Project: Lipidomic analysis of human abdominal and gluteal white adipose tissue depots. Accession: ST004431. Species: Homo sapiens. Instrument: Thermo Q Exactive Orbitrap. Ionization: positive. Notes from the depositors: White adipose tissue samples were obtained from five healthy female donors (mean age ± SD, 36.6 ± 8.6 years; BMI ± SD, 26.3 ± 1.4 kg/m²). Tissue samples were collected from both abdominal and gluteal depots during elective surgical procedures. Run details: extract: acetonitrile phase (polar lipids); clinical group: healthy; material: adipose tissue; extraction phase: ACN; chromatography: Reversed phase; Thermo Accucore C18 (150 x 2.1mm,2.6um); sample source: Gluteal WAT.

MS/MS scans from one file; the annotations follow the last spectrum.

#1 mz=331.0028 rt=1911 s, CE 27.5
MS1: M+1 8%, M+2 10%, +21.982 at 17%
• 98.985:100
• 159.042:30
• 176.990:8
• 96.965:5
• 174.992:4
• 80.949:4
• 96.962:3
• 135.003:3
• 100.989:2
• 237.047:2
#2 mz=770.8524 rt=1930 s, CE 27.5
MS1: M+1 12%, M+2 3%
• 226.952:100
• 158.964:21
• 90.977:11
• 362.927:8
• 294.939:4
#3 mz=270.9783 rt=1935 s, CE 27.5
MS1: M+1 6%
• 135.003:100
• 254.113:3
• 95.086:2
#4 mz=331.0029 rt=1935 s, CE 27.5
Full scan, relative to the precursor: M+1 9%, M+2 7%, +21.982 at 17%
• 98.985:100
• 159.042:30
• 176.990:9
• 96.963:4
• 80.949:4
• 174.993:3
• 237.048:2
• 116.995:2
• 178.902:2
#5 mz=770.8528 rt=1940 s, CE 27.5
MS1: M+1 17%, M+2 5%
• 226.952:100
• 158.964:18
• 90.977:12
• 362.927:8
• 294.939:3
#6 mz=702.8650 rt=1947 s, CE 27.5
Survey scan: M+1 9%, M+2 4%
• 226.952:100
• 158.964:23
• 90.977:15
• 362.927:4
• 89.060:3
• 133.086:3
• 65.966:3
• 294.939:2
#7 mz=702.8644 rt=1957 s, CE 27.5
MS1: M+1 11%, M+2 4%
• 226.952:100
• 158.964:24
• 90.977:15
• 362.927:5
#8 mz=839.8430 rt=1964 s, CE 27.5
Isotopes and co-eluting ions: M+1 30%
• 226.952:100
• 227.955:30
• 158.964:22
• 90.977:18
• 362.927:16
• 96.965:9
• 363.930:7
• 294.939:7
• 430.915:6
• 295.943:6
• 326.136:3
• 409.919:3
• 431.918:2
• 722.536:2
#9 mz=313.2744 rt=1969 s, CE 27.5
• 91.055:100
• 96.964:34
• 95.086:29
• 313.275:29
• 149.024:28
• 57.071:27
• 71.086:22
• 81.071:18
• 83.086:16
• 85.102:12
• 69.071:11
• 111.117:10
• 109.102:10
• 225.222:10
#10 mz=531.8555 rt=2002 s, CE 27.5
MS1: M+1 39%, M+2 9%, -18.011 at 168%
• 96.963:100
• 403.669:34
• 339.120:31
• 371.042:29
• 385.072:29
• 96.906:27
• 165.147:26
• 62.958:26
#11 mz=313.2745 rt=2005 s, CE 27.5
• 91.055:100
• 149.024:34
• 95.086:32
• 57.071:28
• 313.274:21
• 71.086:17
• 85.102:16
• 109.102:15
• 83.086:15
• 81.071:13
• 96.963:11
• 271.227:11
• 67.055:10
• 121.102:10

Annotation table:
1 (331.0028): Unassigned.
2 (770.8524): Not annotated.
3 (270.9783): Not annotated.
4 (331.0029): Unassigned.
5 (770.8528): No annotation.
6 (702.8650): No confident match or formula.
7 (702.8644): Not annotated.
8 (839.8430): Unassigned.
9 (313.2744): The ion is C19H37O3+. May be an in-source fragment.
Assigned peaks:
  57.071: C4H9+
  69.071: C5H9+
  71.086: C5H11+
  81.071: C6H9+
  83.086: C6H11+
  85.102: C6H13+
  91.055: C7H7+
  95.086: C7H11+
  109.102: C8H13+
  111.117: C8H15+
  225.222: C15H29O+
  313.275: precursor
10 (531.8555): Unknown.
11 (313.2745): The ion is C19H37O3+. May be an in-source fragment.
Assigned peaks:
  57.071: C4H9+
  67.055: C5H7+
  71.086: C5H11+
  81.071: C6H9+
  83.086: C6H11+
  85.102: C6H13+
  91.055: C7H7+
  95.086: C7H11+
  109.102: C8H13+
  121.102: C9H13+
  271.227: C16H31O3+
  313.274: precursor
